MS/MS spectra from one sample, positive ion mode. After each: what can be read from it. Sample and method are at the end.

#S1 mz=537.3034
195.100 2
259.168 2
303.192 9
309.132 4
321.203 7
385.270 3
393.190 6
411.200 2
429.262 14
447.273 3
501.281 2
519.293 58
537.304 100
C27H46NaO9+; most likely C27H46O9 as [M+Na]+. No structure assigned. Retention 580 s.
Fragment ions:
  309.132 C14H22NaO6+
  321.203 C17H30NaO4+
  393.190 C19H30NaO7+
  429.262 C24H38NaO5+
  447.273 C24H40NaO6+
  519.293 C27H44NaO8+
  537.304 C27H46NaO9+ (precursor)

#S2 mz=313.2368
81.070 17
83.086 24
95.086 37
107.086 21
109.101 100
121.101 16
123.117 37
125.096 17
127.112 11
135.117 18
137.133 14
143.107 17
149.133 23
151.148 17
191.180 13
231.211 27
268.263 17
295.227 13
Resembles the [M+H]+ spectrum of Nephrosteranic acid (CCCCCCCCCCCC1OC(=O)C(C)C1C(=O)O, m/z 299.2217); the precursor differs by +CH2. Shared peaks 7, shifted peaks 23. That gives C18H32O4 ([M+H]+). The formula is firmer than the structure. Retention 581 s.
Fragment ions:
  81.070 C6H9+
  83.086 C6H11+
  95.086 C7H11+
  107.086 C8H11+
  109.101 C8H13+
  121.101 C9H13+
  123.117 C9H15+
  125.096 C8H13O+
  135.117 C10H15+
  137.133 C10H17+
  149.133 C11H17+
  151.148 C11H19+
  191.180 C14H23+
  231.211 C17H27+
  295.227 C18H31O3+

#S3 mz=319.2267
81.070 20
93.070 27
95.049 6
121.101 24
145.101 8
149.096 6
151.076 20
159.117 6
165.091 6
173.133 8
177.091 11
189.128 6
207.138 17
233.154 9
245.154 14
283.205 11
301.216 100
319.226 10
Level 3: related to the [M+H-H2O]+ ion of Androsterone, CC12CCC3C(CCC4CC(O)CCC43C)C1CCC2=O, with +CH2O2 (+46.0055 Da). 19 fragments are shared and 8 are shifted. Ion formula C20H31O3+. The scaffold is a hypothesis. Retention 588 s.
Fragment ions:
  81.070 C6H9+
  93.070 C7H9+
  121.101 C9H13+
  145.101 C11H13+
  151.076 C9H11O2+
  159.117 C12H15+
  165.091 C10H13O2+
  173.133 C13H17+
  177.091 C11H13O2+
  207.138 C13H19O2+
  233.154 C15H21O2+
  245.154 C16H21O2+
  301.216 C20H29O2+
  319.226 C20H31O3+ (precursor)

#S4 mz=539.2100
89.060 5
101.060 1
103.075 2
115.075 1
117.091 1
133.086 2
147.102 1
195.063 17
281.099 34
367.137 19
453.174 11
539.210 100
Ion formula C24H36NaO12+; adduct and structure open. Retention 589 s.
Fragment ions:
  89.060 C4H9O2+
  101.060 C5H9O2+
  103.075 C5H11O2+
  133.086 C6H13O3+
  195.063 C8H12NaO4+
  281.099 C12H18NaO6+
  367.137 C16H24NaO8+
  453.174 C20H30NaO10+
  539.210 C24H36NaO12+ (precursor)

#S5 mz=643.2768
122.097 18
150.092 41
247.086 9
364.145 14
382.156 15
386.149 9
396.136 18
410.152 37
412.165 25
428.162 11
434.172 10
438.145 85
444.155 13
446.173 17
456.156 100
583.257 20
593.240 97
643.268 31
C35H39N4O8+; most likely C35H38N4O8 as [M+H]+. No structure assigned. Likely class: Tetrapyrroles and derivatives. Retention 590 s.
Ranked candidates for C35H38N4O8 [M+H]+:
  C=CC1=C(C)C(=CC2=NC(=C3c4[nH]c(Cc5[nH]c(C=O)c(C)c5CC)c(C)c4C(=O)C3C(=O)OC)C(CCC(=O)O)C2CO)NC1=O (in silico), p=0.05
  CCc1c(Cc2[nH]c3c(c2C)C(=O)C(C(=O)OC)C3=C2N=C(C=C3NC(=O)C(C4CO4)=C3C)C(C)C2CCC(=O)O)[nH]c(C=O)c1C (in silico), p=0.04
  C=CC1=C(C)C(=CC2=NC(=C3c4[nH]c(Cc5[nH]c(C=O)c(C)c5CCO)c(C)c4C(=O)C3C(=O)OC)C(CCC(=O)O)C2C)NC1=O (in silico), p=0.03
  not listed, p=0.88
Fragment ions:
  122.097 C8H12N+
  150.092 C9H12NO+
  247.086 C16H11N2O+
  364.145 C24H18N3O+
  382.156 C24H20N3O2+
  386.149 C23H20N3O3+
  412.165 C25H22N3O3+
  428.162 C25H22N3O4+
  434.172 C24H24N3O5+
  438.145 C26H20N3O4+
  444.155 C25H22N3O5+
  456.156 C26H22N3O5+
  583.257 C33H35N4O6+
  593.240 C34H33N4O6+

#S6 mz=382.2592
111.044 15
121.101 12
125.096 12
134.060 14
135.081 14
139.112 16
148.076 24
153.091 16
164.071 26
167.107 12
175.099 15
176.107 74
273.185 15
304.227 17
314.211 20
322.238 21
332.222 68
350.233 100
Ion formula C21H36NO5+; adduct and structure open. Retention 591 s.
Fragment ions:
  111.044 C6H7O2+
  121.101 C9H13+
  125.096 C8H13O+
  134.060 C8H8NO+
  135.081 C9H11O+
  139.112 C9H15O+
  148.076 C9H10NO+
  153.091 C9H13O2+
  164.071 C9H10NO2+
  167.107 C10H15O2+
  175.099 C11H13NO+•
  176.107 C11H14NO+
  273.185 C18H25O2+
  304.227 C19H30NO2+
  314.211 C20H28NO2+
  322.238 C19H32NO3+
  332.222 C20H30NO3+
  350.233 C20H32NO4+

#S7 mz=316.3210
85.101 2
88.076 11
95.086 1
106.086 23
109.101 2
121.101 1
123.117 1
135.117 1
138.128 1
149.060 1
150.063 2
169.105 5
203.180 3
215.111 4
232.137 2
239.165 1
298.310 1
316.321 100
Ion formula C19H42NO2+; adduct and structure open. Retention 594 s.
Fragment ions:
  85.101 C6H13+
  95.086 C7H11+
  109.101 C8H13+
  123.117 C9H15+
  298.310 C19H40NO+
  316.321 C19H42NO2+ (precursor)

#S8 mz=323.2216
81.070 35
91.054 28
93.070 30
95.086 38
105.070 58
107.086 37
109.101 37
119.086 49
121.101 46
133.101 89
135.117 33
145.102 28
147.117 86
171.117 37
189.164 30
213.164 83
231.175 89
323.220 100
No confident match or formula. Retention 595 s.

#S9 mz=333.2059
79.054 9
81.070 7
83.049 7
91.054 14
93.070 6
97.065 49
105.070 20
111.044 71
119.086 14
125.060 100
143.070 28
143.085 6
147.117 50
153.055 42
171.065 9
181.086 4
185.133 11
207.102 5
C20H29O4+; most likely C20H28O4 as [M+H]+. No structure assigned. Retention 600 s.
Fragment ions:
  79.054 C6H7+
  81.070 C6H9+
  83.049 C5H7O+
  91.054 C7H7+
  93.070 C7H9+
  97.065 C6H9O+
  105.070 C8H9+
  111.044 C6H7O2+
  119.086 C9H11+
  125.060 C7H9O2+
  143.070 C7H11O3+
  143.085 C11H11+
  147.117 C11H15+
  153.055 C8H9O3+
  171.065 C8H11O4+
  181.086 C10H13O3+
  185.133 C14H17+
  207.102 C12H15O3+

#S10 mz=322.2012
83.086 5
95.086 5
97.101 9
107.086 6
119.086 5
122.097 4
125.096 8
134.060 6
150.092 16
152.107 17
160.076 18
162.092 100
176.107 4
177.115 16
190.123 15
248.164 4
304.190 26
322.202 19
Ion formula C18H28NO4+; adduct and structure open. Retention 601 s.
Fragment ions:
  83.086 C6H11+
  95.086 C7H11+
  97.101 C7H13+
  107.086 C8H11+
  119.086 C9H11+
  122.097 C8H12N+
  125.096 C8H13O+
  134.060 C8H8NO+
  150.092 C9H12NO+
  152.107 C9H14NO+
  160.076 C10H10NO+
  162.092 C10H12NO+
  176.107 C11H14NO+
  190.123 C12H16NO+
  248.164 C15H22NO2+
  304.190 C18H26NO3+
  322.202 C18H28NO4+ (precursor)

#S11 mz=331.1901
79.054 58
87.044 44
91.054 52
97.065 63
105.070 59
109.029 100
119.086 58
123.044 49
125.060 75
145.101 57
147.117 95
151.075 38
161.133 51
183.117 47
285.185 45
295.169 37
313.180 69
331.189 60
Ion formula C20H27O4+; adduct and structure open. Retention 607 s.
Fragment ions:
  79.054 C6H7+
  87.044 C4H7O2+
  91.054 C7H7+
  97.065 C6H9O+
  105.070 C8H9+
  109.029 C6H5O2+
  119.086 C9H11+
  123.044 C7H7O2+
  125.060 C7H9O2+
  145.101 C11H13+
  147.117 C11H15+
  151.075 C9H11O2+
  161.133 C12H17+
  183.117 C14H15+
  285.185 C19H25O2+
  295.169 C20H23O2+
  313.180 C20H25O3+
  331.189 C20H27O4+ (precursor)

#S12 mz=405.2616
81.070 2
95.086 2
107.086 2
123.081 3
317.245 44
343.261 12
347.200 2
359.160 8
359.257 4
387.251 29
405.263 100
C22H38NaO5+; most likely C22H38O5 as [M+Na]+. No structure assigned. Retention 608 s.
Fragment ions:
  123.081 C8H11O+
  317.245 C19H34NaO2+
  343.261 C21H36NaO2+
  359.257 C21H36NaO3+
  387.251 C22H36NaO4+
  405.263 C22H38NaO5+ (precursor)

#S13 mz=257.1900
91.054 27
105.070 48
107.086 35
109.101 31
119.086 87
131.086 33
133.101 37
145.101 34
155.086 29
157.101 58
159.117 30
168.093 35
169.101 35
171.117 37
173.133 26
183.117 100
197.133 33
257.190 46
Ion formula C18H25O+; adduct and structure open. Retention 609 s.
Fragment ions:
  91.054 C7H7+
  105.070 C8H9+
  107.086 C8H11+
  109.101 C8H13+
  119.086 C9H11+
  131.086 C10H11+
  133.101 C10H13+
  145.101 C11H13+
  155.086 C12H11+
  157.101 C12H13+
  159.117 C12H15+
  168.093 C13H12+•
  169.101 C13H13+
  171.117 C13H15+
  173.133 C13H17+
  183.117 C14H15+
  197.133 C15H17+
  257.190 C18H25O+ (precursor)

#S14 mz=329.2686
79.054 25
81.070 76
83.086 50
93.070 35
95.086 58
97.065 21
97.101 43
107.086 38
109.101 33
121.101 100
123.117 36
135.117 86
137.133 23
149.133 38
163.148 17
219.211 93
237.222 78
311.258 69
Ion formula C19H37O4+; adduct and structure open. Likely class: Glycerolipids. Retention 613 s.
Fragment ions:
  79.054 C6H7+
  81.070 C6H9+
  83.086 C6H11+
  93.070 C7H9+
  95.086 C7H11+
  97.065 C6H9O+
  97.101 C7H13+
  107.086 C8H11+
  109.101 C8H13+
  121.101 C9H13+
  123.117 C9H15+
  135.117 C10H15+
  137.133 C10H17+
  149.133 C11H17+
  163.148 C12H19+
  219.211 C16H27+
  237.222 C16H29O+
  311.258 C19H35O3+

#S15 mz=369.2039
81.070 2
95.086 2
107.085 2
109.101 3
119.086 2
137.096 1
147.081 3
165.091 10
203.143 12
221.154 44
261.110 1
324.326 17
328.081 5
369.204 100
C21H30NaO4+; most likely C21H30O4 as [M+Na]+. No structure assigned. Retention 614 s.
Fragment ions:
  107.085 C8H11+
  109.101 C8H13+
  119.086 C9H11+
  147.081 C10H11O+
  165.091 C10H13O2+
  203.143 C14H19O+
  221.154 C14H21O2+
  369.204 C21H30NaO4+ (precursor)

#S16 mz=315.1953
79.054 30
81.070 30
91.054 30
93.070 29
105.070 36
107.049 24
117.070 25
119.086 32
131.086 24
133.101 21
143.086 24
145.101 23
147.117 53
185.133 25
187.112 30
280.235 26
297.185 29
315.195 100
Ion formula C20H27O3+; adduct and structure open. Retention 615 s.
Fragment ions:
  79.054 C6H7+
  81.070 C6H9+
  91.054 C7H7+
  93.070 C7H9+
  105.070 C8H9+
  107.049 C7H7O+
  117.070 C9H9+
  119.086 C9H11+
  131.086 C10H11+
  133.101 C10H13+
  143.086 C11H11+
  145.101 C11H13+
  147.117 C11H15+
  185.133 C14H17+
  187.112 C13H15O+
  297.185 C20H25O2+
  315.195 C20H27O3+ (precursor)

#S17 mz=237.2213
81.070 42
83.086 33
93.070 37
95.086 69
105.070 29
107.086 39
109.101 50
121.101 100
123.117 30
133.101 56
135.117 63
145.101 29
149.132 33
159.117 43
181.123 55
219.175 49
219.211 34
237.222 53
Ion formula C16H29O+; adduct and structure open. Possibly formed in the source. May be an in-source fragment of S14. Retention 615 s.
Fragment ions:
  81.070 C6H9+
  83.086 C6H11+
  93.070 C7H9+
  95.086 C7H11+
  105.070 C8H9+
  107.086 C8H11+
  109.101 C8H13+
  121.101 C9H13+
  123.117 C9H15+
  135.117 C10H15+
  149.132 C11H17+
  219.211 C16H27+
  237.222 C16H29O+ (precursor)

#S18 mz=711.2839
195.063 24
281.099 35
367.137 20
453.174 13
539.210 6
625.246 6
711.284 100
Ion formula C32H48NaO16+; adduct and structure open. Retention 615 s.
Fragment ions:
  195.063 C8H12NaO4+
  281.099 C12H18NaO6+
  367.137 C16H24NaO8+
  539.210 C24H36NaO12+
  625.246 C28H42NaO14+
  711.284 C32H48NaO16+ (precursor)

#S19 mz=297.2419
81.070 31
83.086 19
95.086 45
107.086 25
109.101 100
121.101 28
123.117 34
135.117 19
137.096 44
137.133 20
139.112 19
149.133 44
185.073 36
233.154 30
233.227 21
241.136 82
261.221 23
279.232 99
Ion formula C18H33O3+; adduct and structure open. Retention 615 s.
Fragment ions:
  81.070 C6H9+
  83.086 C6H11+
  95.086 C7H11+
  107.086 C8H11+
  109.101 C8H13+
  121.101 C9H13+
  123.117 C9H15+
  135.117 C10H15+
  137.096 C9H13O+
  137.133 C10H17+
  139.112 C9H15O+
  149.133 C11H17+
  233.227 C17H29+
  261.221 C18H29O+
  279.232 C18H31O2+

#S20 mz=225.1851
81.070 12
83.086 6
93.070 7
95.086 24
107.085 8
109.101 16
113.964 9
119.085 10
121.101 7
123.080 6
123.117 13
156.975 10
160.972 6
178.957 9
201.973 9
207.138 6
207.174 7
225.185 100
Ion formula C14H25O2+; adduct and structure open. Retention 620 s.
Fragment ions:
  81.070 C6H9+
  83.086 C6H11+
  93.070 C7H9+
  95.086 C7H11+
  107.085 C8H11+
  109.101 C8H13+
  119.085 C9H11+
  121.101 C9H13+
  123.080 C8H11O+
  123.117 C9H15+
  207.174 C14H23O+
  225.185 C14H25O2+ (precursor)

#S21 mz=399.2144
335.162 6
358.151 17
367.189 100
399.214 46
C22H32NaO5+; most likely C22H32O5 as [M+Na]+. No structure assigned. Retention 621 s.
Fragment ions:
  367.189 C21H28NaO4+
  399.214 C22H32NaO5+ (precursor)

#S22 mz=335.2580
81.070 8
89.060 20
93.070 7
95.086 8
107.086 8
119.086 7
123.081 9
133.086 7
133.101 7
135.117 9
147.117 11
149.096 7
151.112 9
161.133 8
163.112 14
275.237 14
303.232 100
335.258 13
C21H35O3+; most likely C21H34O3 as [M+H]+. No structure assigned. Retention 622 s.
Fragment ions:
  81.070 C6H9+
  93.070 C7H9+
  95.086 C7H11+
  107.086 C8H11+
  119.086 C9H11+
  123.081 C8H11O+
  133.101 C10H13+
  135.117 C10H15+
  147.117 C11H15+
  149.096 C10H13O+
  151.112 C10H15O+
  161.133 C12H17+
  163.112 C11H15O+
  275.237 C19H31O+
  303.232 C20H31O2+
  335.258 C21H35O3+ (precursor)

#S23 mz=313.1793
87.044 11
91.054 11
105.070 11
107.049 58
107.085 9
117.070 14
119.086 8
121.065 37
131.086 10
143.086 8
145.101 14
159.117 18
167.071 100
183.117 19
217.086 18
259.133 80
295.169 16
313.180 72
Tentative composition C20H25O3+. Retention 625 s.
Fragment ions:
  87.044 C4H7O2+
  91.054 C7H7+
  105.070 C8H9+
  107.049 C7H7O+
  107.085 C8H11+
  117.070 C9H9+
  119.086 C9H11+
  121.065 C8H9O+
  131.086 C10H11+
  143.086 C11H11+
  145.101 C11H13+
  159.117 C12H15+
  167.071 C9H11O3+
  183.117 C14H15+
  217.086 C13H13O3+
  259.133 C16H19O3+
  295.169 C20H23O2+
  313.180 C20H25O3+ (precursor)

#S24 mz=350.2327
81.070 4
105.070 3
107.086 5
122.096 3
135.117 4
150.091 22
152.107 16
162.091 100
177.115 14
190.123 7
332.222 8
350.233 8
Ion formula C20H32NO4+; adduct and structure open. Retention 625 s.
Fragment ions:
  81.070 C6H9+
  107.086 C8H11+
  150.091 C9H12NO+
  152.107 C9H14NO+
  162.091 C10H12NO+
  190.123 C12H16NO+
  332.222 C20H30NO3+
  350.233 C20H32NO4+ (precursor)

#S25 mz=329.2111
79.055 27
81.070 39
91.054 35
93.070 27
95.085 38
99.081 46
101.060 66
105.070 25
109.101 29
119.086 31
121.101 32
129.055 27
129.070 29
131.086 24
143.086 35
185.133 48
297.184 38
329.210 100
Ion formula C21H29O3+; adduct and structure open. Retention 630 s.
Fragment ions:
  79.055 C6H7+
  81.070 C6H9+
  91.054 C7H7+
  93.070 C7H9+
  95.085 C7H11+
  99.081 C6H11O+
  101.060 C5H9O2+
  105.070 C8H9+
  109.101 C8H13+
  119.086 C9H11+
  121.101 C9H13+
  129.055 C6H9O3+
  129.070 C10H9+
  131.086 C10H11+
  143.086 C11H11+
  185.133 C14H17+
  329.210 C21H29O3+ (precursor)

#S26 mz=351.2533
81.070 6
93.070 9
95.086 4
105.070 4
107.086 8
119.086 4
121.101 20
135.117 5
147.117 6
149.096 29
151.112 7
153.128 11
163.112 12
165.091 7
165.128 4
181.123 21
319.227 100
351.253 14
C21H35O4+; most likely C21H34O4 as [M+H]+. No structure assigned. Retention 636 s.
Fragment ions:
  81.070 C6H9+
  93.070 C7H9+
  95.086 C7H11+
  105.070 C8H9+
  107.086 C8H11+
  121.101 C9H13+
  135.117 C10H15+
  147.117 C11H15+
  149.096 C10H13O+
  151.112 C10H15O+
  153.128 C10H17O+
  163.112 C11H15O+
  165.091 C10H13O2+
  165.128 C11H17O+
  181.123 C11H17O2+
  319.227 C20H31O3+
  351.253 C21H35O4+ (precursor)

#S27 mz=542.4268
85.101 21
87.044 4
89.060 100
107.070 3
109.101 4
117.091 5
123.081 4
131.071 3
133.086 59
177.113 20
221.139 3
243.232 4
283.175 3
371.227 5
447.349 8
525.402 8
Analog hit: Polidocanol | CCCCCCCCCCCCOCCOCCOCCOCCOCCOCCOCCOCCOCCO | [M+NH4]+ | delta -58.0419 | -C3H6O. (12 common, 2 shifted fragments) So [M+NH4]+ of C27H56O9. The link is tentative. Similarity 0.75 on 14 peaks. Retention 637 s.
Fragment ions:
  85.101 C6H13+
  87.044 C4H7O2+
  89.060 C4H9O2+
  107.070 C4H11O3+
  117.091 C6H13O2+
  131.071 C6H11O3+
  133.086 C6H13O3+
  177.113 C8H17O4+
  221.139 C10H21O5+
  243.232 C15H31O2+
  283.175 C12H27O7+
  371.227 C16H35O9+
  525.402 C27H57O9+

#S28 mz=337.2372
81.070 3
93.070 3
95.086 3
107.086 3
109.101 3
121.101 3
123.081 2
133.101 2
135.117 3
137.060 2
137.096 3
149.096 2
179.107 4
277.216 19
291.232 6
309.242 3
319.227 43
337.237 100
Ion formula C20H33O4+; adduct and structure open. Retention 638 s.
Fragment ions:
  81.070 C6H9+
  93.070 C7H9+
  95.086 C7H11+
  107.086 C8H11+
  109.101 C8H13+
  121.101 C9H13+
  123.081 C8H11O+
  133.101 C10H13+
  135.117 C10H15+
  137.060 C8H9O2+
  137.096 C9H13O+
  149.096 C10H13O+
  179.107 C11H15O2+
  277.216 C18H29O2+
  291.232 C19H31O2+
  309.242 C19H33O3+
  319.227 C20H31O3+
  337.237 C20H33O4+ (precursor)

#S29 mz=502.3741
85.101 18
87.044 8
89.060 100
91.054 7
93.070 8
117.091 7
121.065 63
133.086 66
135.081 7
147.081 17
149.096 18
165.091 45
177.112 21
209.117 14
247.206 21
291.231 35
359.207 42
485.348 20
Ion formula C27H52NO7+; adduct and structure open. Likely class: Benzene and substituted derivatives. Retention 644 s.
Fragment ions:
  85.101 C6H13+
  87.044 C4H7O2+
  91.054 C7H7+
  93.070 C7H9+
  117.091 C6H13O2+
  121.065 C8H9O+
  135.081 C9H11O+
  147.081 C10H11O+
  149.096 C10H13O+
  165.091 C10H13O2+
  209.117 C12H17O3+
  247.206 C17H27O+
  359.207 C18H31O7+
  485.348 C27H49O7+

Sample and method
Organism or sample type: Pseudo-nitzschia galaxiae
Acquired on: Q-Exactive
This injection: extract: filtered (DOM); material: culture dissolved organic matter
Dataset: Pseudonitzschia Metabolomes
